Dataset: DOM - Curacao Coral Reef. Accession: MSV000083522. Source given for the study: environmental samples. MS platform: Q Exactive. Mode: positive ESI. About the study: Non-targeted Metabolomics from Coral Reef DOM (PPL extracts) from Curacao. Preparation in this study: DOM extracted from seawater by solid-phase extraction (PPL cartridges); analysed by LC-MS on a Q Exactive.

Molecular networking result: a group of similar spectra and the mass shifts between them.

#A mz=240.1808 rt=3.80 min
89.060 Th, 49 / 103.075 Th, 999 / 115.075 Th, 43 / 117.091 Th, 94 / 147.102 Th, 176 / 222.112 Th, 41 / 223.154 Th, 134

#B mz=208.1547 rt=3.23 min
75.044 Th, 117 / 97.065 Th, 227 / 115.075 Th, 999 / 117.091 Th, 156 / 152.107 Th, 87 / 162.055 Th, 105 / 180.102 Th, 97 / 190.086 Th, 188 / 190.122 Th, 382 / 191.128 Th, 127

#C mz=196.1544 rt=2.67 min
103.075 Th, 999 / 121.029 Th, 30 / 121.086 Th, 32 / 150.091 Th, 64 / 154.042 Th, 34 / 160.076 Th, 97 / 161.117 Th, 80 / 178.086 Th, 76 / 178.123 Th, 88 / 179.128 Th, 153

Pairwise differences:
C to A: +44.026, +C2H4O
C to B: +12.000, +C

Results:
A: Tetraglyme, COCCOCCOCCOCCOC; C10H22O5, [M+NH4]+. No standard was run. Estimated probability 0.95.
C: C8H22NO4+; most likely C8H18O4 as [M+NH4]+. No structure assigned.
B: C9H22NO4+; most likely C9H18O4 as [M+NH4]+. No structure assigned.
